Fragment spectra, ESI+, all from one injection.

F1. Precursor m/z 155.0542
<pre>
[58.0657, 16]
[74.0970, 4]
[83.0219, 7]
[86.0967, 6]
[95.0220, 8] "C2H4N2NaO+ loss of CH4N2O"
[113.9642, 4]
[123.9369, 4]
[155.0542, 100] "C3H8N4NaO2+ (precursor)"
</pre>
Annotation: C3H8N4NaO2+; most likely C3H8N4O2 as [M+Na]+. No structure assigned. Estimated probability 0.99. Retention 18 s.
Candidates for C3H8N4O2 [M+Na]+, with the chance of each: methylenediurea, NC(=O)NCNC(N)=O (0.19) | N-methyl-N-[[methyl(nitroso)amino]methyl]nitrous amide, CN(CN(C)N=O)N=O (0.17) | [methyl(nitroso)amino]methylurea, CN(CNC(N)=O)N=O (0.07) | none of these (0.57)

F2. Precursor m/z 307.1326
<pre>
[73.0112, 9] "C3H5S+"
[74.0607, 6] "C3H8NO+"
[77.0169, 5]
[80.9484, 11]
[102.0550, 5] "C4H8NO2+"
[105.0418, 6]
[139.0872, 17] "C7H11N2O+ loss of C5H12O4S"
[157.0979, 20] "C7H13N2O2+ loss of C5H10O3S"
[171.1128, 39] "C8H15N2O2+ loss of C4H8O3S"
[188.0743, 47] "C8H14NO2S+ loss of C4H9NO3"
[239.0856, 11] "C11H15N2O2S+ loss of CH8O3"
[275.1064, 67] "C11H19N2O4S+ loss of CH4O"
[276.1097, 7]
[289.1225, 100] "C12H21N2O4S+ loss of H2O"
[290.1260, 12]
[307.1333, 74] "C12H23N2O5S+ (precursor)"
</pre>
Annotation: C12H23N2O5S+; most likely C12H22N2O5S as [M+H]+. No structure assigned. Estimated probability 0.95. Retention 31 s.

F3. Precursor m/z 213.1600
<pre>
[54.0541, 3]
[70.0655, 3]
[70.0760, 3]
[70.9273, 3]
[82.9452, 6]
[83.0861, 3]
[88.0759, 100] "C4H10NO+ loss of C7H11NO"
[114.0554, 10] "C5H8NO2+ loss of C6H13N"
[131.0818, 5] "C5H11N2O2+ loss of C6H10"
[149.1305, 3]
[196.8743, 3]
[213.1599, 39] "C11H21N2O2+ (precursor)"
</pre>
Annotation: C11H21N2O2+; most likely C11H20N2O2 as [M+H]+. No structure assigned. Class: Oxazinanes. Estimated probability 0.96. Retention 35 s.
Candidates for C11H20N2O2 [M+H]+, with the chance of each: N-cyclohexylmorpholine-4-carboxamide, O=C(NC1CCCCC1)N1CCOCC1 (0.24) | none of these (0.76)

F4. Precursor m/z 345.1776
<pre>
[68.0501, 12] "C4H6N+"
[70.0656, 37] "C4H8N+"
[85.0762, 6]
[86.0603, 100] "C4H8NO+"
[103.9785, 4]
[106.9028, 5]
[107.8649, 4]
[113.0712, 47] "C5H9N2O+"
[114.0552, 22] "C5H8NO2+"
[125.0719, 4] "C6H9N2O+"
[127.0869, 37] "C6H11N2O+"
[128.0708, 32] "C6H10NO2+"
[130.0990, 3]
[131.0818, 66] "C5H11N2O2+"
[145.0974, 36] "C6H13N2O2+"
[167.0815, 5] "C8H11N2O2+ loss of C6H14N2O4"
[173.0927, 18] "C7H13N2O3+ loss of C7H12N2O3"
[190.0988, 4]
[191.1020, 5]
[192.1136, 8] "C10H14N3O+ loss of C4H11NO5"
[193.0979, 10] "C10H13N2O2+ loss of C4H12N2O4"
[195.1131, 20] "C10H15N2O2+ loss of C4H10N2O4"
[207.1238, 5]
[208.1086, 9] "C10H14N3O2+ loss of C4H11NO4"
[210.1245, 15] "C10H16N3O2+ loss of C4H9NO4"
[211.1805, 4]
[226.1194, 18] "C10H16N3O3+ loss of C4H9NO3"
[226.1390, 4]
[228.1343, 8] "C10H18N3O3+ loss of C4H7NO3"
[249.0688, 4]
[270.1454, 20] "C12H20N3O4+ loss of C2H5NO2"
[285.1566, 87] "C12H21N4O4+ loss of C2H4O2"
[286.1606, 9]
[303.1674, 38] "C12H23N4O5+ loss of C2H2O"
[327.1667, 12]
[345.1777, 51] "C14H25N4O6+ (precursor)"
</pre>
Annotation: Tentative: Rhodotorulic acid (C14H24N4O6, [M+H]+), CC(=O)N(O)CCCC1NC(=O)C(CCCN(O)C(C)=O)NC1=O, or a close isomer. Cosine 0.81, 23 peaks. Retention 46 s.

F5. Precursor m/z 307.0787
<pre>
[62.0111, 3]
[73.0113, 4] "C3H5S+"
[80.9486, 4]
[83.0290, 3]
[90.0375, 7] "C3H8NS+"
[102.0552, 4] "C4H8NO2+"
[125.1079, 4] "C7H13N2+ loss of C4H6O4S2"
[140.0534, 6] "C7H10NS+ loss of C4H9NO4S"
[171.1131, 8] "C8H15N2O2+ loss of C3H4O2S2"
[188.0747, 9] "C8H14NO2S+ loss of C3H5NO2S"
[189.0698, 31] "C7H13N2O2S+ loss of C4H6O2S"
[206.0316, 12] "C7H12NO2S2+ loss of C4H7NO2"
[220.0462, 8] "C8H14NO2S2+ loss of C3H5NO2"
[261.0731, 16] "C10H17N2O2S2+ loss of CH2O2"
[275.1070, 11] "C11H19N2O4S+ loss of S"
[289.0690, 27] "C11H17N2O3S2+ loss of H2O"
[289.1225, 28]
[307.0785, 100] "C11H19N2O4S2+ (precursor)"
</pre>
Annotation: C11H19N2O4S2+; most likely C11H18N2O4S2 as [M+H]+. No structure assigned. Estimated probability 0.93. Retention 50 s.

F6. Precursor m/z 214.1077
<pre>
[56.0501, 14] "C3H6N+ loss of C7H10O4"
[71.0496, 34] "C4H7O+ loss of C6H9NO3"
[74.0605, 19] "C3H8NO+ loss of C7H8O3"
[84.9414, 4]
[84.9601, 20]
[88.0759, 60]
[89.0790, 4]
[98.0603, 5] "C5H8NO+ loss of C5H8O3"
[102.0551, 100] "C4H8NO2+ loss of C6H8O2"
[113.0598, 36] "C6H9O2+ loss of C4H7NO2"
[114.0554, 6]
[156.1024, 7] "C8H14NO2+ loss of C2H2O2"
[158.9277, 9]
[176.9386, 12]
[194.9496, 9]
[204.9347, 6]
</pre>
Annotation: C10H15NO4, [M+H]+: 3-oxo-C6-homoserine lactone or an isomer (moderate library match). CCCC(=O)CC(=O)NC1CCOC1=O. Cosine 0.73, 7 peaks. Retention 88 s.

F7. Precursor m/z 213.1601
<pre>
[56.0500, 9] "C3H6N+ loss of C8H15NO2"
[71.0496, 18] "C4H7O+ loss of C7H14N2O"
[74.0604, 6] "C3H8NO+ loss of C8H13NO"
[82.9452, 7]
[88.0759, 100] "C4H10NO+ loss of C7H11NO"
[102.0552, 44] "C4H8NO2+ loss of C7H13N"
[113.0601, 15] "C6H9O2+ loss of C5H12N2"
[114.0548, 7] "C5H8NO2+ loss of C6H13N"
[131.0818, 8] "C5H11N2O2+ loss of C6H10"
[193.9855, 4]
[213.1604, 41] "C11H21N2O2+ (precursor)"
</pre>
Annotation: Tentative composition C11H21N2O2+. Estimated probability 0.89. Retention 99 s.

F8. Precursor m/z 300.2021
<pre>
[51.9012, 3]
[69.0704, 3]
[85.8671, 4]
[89.0599, 100] "C4H9O2+ (piece *CCOCCO)"
[133.0861, 66] "C6H13O3+ (piece *CCOCCOCCO)"
[134.0892, 4]
[167.0529, 4]
[177.1123, 13]
[195.1222, 4]
[278.7736, 3]
[283.1755, 37] "C12H27O7+ loss of NH3"
</pre>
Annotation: Best structure, with high confidence: Hexaethylene glycol, OCCOCCOCCOCCOCCOCCO (C12H26O7, [M+NH4]+). Estimated probability 0.93. Retention 121 s.
Candidates for C12H26O7 [M+NH4]+, with the chance of each: Hexaethylene glycol, OCCOCCOCCOCCOCCOCCO (0.93) | none of these (0.07)

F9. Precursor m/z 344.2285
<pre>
[63.0841, 4]
[80.9482, 11]
[89.0599, 100] "C4H9O2+ (piece *CCOCCO)"
[133.0862, 67] "C6H13O3+ (piece *CCOCCOCCO)"
[152.1750, 4]
[177.1123, 12] "C8H17O4+ (piece *CCOCCOCCOCCO)"
[220.2044, 5]
[327.2022, 19] "C14H31O8+ loss of NH3"
</pre>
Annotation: Best structure, with high confidence: heptaethylene glycol, OCCOCCOCCOCCOCCOCCOCCO (C14H30O8, [M+NH4]+). Estimated probability 0.94. Retention 139 s.
Candidates for C14H30O8 [M+NH4]+, with the chance of each: heptaethylene glycol, OCCOCCOCCOCCOCCOCCOCCO (0.94) | none of these (0.06)

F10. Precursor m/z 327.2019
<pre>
[80.9481, 14]
[89.0599, 100] "C4H9O2+ (piece *CCOCCO)"
[94.0770, 4]
[107.0702, 4] "C4H11O3+ (piece *OCCOCCO)"
[133.0861, 54] "C6H13O3+ (piece *CCOCCOCCO)"
[134.0893, 7]
[177.1122, 7] "C8H17O4+ (piece *CCOCCOCCOCCO)"
[194.9423, 4]
[320.8510, 4]
[327.2036, 6] "C14H31O8+ (precursor)"
</pre>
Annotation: Best structure, with high confidence: heptaethylene glycol, OCCOCCOCCOCCOCCOCCOCCO (C14H30O8, [M+H]+). Class: Organooxygen compounds. Estimated probability 0.95. Retention 140 s.
Candidates for C14H30O8 [M+H]+, with the chance of each: heptaethylene glycol, OCCOCCOCCOCCOCCOCCOCCO (0.95) | none of these (0.05)

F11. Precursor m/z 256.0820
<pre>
[60.0449, 17] "C2H6NO+ loss of C9H8O5"
[84.9601, 4]
[102.0552, 23] "C4H8NO2+ loss of C7H6O4"
[120.0657, 81] "C4H10NO3+ loss of C7H4O3"
[137.0235, 100] "C7H5O3+ loss of C4H9NO3"
[138.0271, 5]
[154.0860, 2]
[158.9290, 2]
[165.9824, 2]
[196.0601, 3]
[232.0682, 1]
[232.9287, 3]
[238.0720, 4] "C11H12NO5+ loss of H2O"
[241.2265, 2]
[256.0818, 3] "C11H14NO6+ (precursor)"
</pre>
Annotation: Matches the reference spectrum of methyl 2-[(2,3-dihydroxybenzoyl)amino]-3-hydroxypropanoate. Formula C11H13NO6, ion [M+H]+, structure COC(=O)C(CO)N=C(O)c1cccc(O)c1O. No standard was run, so an isomer is possible. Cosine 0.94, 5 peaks. Retention 140 s.

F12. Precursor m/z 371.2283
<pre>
[72.1066, 2]
[80.9483, 6]
[87.0443, 3]
[89.0599, 100] "C4H9O2+ (piece *CCOCCO)"
[107.0705, 4] "C4H11O3+ (piece *OCCOCCO)"
[133.0862, 50] "C6H13O3+ (piece *CCOCCOCCO)"
[177.1129, 12] "C8H17O4+ (piece *CCOCCOCCOCCO)"
[203.2537, 3]
[216.8850, 3]
[225.1638, 3]
[371.2288, 3] "C16H35O9+ (precursor)"
</pre>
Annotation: Best structure, with high confidence: Octaethylene glycol, OCCOCCOCCOCCOCCOCCOCCOCCO (C16H34O9, [M+H]+). Class: Organooxygen compounds. Estimated probability 0.92. Retention 152 s.
Candidates for C16H34O9 [M+H]+, with the chance of each: Octaethylene glycol, OCCOCCOCCOCCOCCOCCOCCOCCO (0.92) | none of these (0.08)

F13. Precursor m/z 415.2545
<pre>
[58.9402, 4]
[80.9484, 12]
[87.0446, 9] "C4H7O2+"
[89.0599, 100] "C4H9O2+ (piece *CCOCCO)"
[133.0859, 55] "C6H13O3+ (piece *CCOCCOCCO)"
[177.1127, 13] "C8H17O4+ (piece *CCOCCOCCOCCO)"
[215.8461, 6]
[254.7797, 6]
</pre>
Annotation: Best structure, with high confidence: Nonaethylene glycol, OCCOCCOCCOCCOCCOCCOCCOCCOCCO (C18H38O10, [M+H]+). Class: Organooxygen compounds. Estimated probability 0.91. Retention 161 s.
Candidates for C18H38O10 [M+H]+, with the chance of each: Nonaethylene glycol, OCCOCCOCCOCCOCCOCCOCCOCCOCCO (0.91) | none of these (0.09)

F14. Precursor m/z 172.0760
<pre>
[56.0499, 3]
[67.0548, 4]
[69.0704, 2]
[72.0447, 9] "C3H6NO+ loss of C8H4"
[83.0857, 3]
[85.0870, 2]
[88.0756, 3]
[89.0711, 12]
[90.9035, 4]
[102.0909, 3]
[109.1013, 8]
[109.9591, 2]
[117.0696, 3]
[130.0659, 4]
[143.0731, 6]
[144.0811, 100] "C10H10N+ loss of CO"
[145.0846, 7]
[149.9411, 11]
[154.0657, 3]
[154.0788, 2]
[154.1236, 5]
[172.0760, 64] "C11H10NO+ (precursor)"
</pre>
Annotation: Composition C11H10NO+; not identified further. Estimated probability 0.99. Retention 164 s.

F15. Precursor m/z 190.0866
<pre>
[70.9955, 3]
[73.0288, 6] "C3H5O2+ loss of C8H7N"
[80.9481, 4]
[105.9632, 4]
[118.0653, 28] "C8H8N+ loss of C3H4O2"
[130.0654, 100] "C9H8N+ loss of C2H4O2"
[131.0688, 3]
[144.0810, 74] "C10H10N+ loss of CH2O2"
[145.0844, 3]
[149.0235, 4]
[160.0762, 6] "C10H10NO+ loss of CH2O"
[167.9647, 2]
[172.0758, 28] "C11H10NO+ loss of H2O"
[190.0865, 18] "C11H12NO2+ (precursor)"
</pre>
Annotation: C11H12NO2+; most likely C11H11NO2 as [M+H]+. No structure assigned. Estimated probability 0.90. Retention 168 s.
Candidates for C11H11NO2 [M+H]+, with the chance of each: 2-hydroxy-3-(1H-indol-3-yl)propanal, O=CC(O)Cc1c[nH]c2ccccc12 (0.14) | 2-hydroxy-3-(1H-indol-2-yl)propanal, O=CC(O)Cc1cc2ccccc2[nH]1 (0.05) | none of these (0.81)

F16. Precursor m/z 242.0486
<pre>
[58.9959, 2]
[105.0007, 3]
[119.8470, 2]
[120.0446, 23] "C7H6NO+ loss of C3H6O3S"
[150.0376, 2]
[178.0324, 100] "C9H8NOS+ loss of CH2O2 + H2O"
[179.0341, 3]
[206.0274, 41] "C10H8NO2S+ loss of 2 H2O"
[224.0381, 33] "C10H10NO3S+ loss of H2O"
[242.0484, 41] "C10H12NO4S+ (precursor)"
</pre>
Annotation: C10H12NO4S+; most likely C10H11NO4S as [M+H]+. No structure assigned. Estimated probability 0.98. Retention 172 s.
Candidates for C10H11NO4S [M+H]+, with the chance of each: O=C(O)c1ccccc1NC(CS)C(=O)O (in silico) (0.08) | Oc1ccccc1C1=NC(O)(C(O)O)CS1 (in silico) (0.04) | none of these (0.88)

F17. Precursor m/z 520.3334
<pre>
[70.9505, 3]
[80.9482, 5]
[87.0444, 9] "C4H7O2+"
[89.0599, 100] "C4H9O2+ (piece *CCOCCO)"
[90.0634, 4]
[92.1266, 3]
[133.0861, 59] "C6H13O3+ (piece *CCOCCOCCO)"
[177.1134, 13] "C8H17O4+ (piece *CCOCCOCCOCCO)"
[185.1796, 3]
[198.1871, 3]
[200.7821, 3]
[226.2001, 3]
</pre>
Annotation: undecaethylene glycol, C22H46O12, [M+NH4]+, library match (level 2). SMILES OCCOCCOCCOCCOCCOCCOCCOCCOCCOCCOCCO. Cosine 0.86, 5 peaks. Retention 173 s.

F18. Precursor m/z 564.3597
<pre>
[64.0079, 2]
[73.0652, 3] "C4H9O+"
[80.9483, 3]
[87.0442, 11] "C4H7O2+"
[89.0599, 100] "C4H9O2+"
[90.0635, 4]
[91.8668, 2]
[108.8443, 2]
[131.0705, 5] "C6H11O3+"
[133.0861, 55] "C6H13O3+"
[177.1125, 10] "C8H17O4+"
[221.1402, 3]
</pre>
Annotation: [M+NH4]+ of C24H50O13. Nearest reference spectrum dodecaethylene glycol, OCCOCCOCCOCCOCCOCCOCCOCCOCCOCCOCCOCCO; the fit is partial, so an isomer is as likely. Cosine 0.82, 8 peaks. Retention 179 s.

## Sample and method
Mass spectrometer: Q Exactive
Run type: standard
Treatment: iron added
Study: Cheese culture extracts 20190516
Tags: cheese, bacteria, siderophore
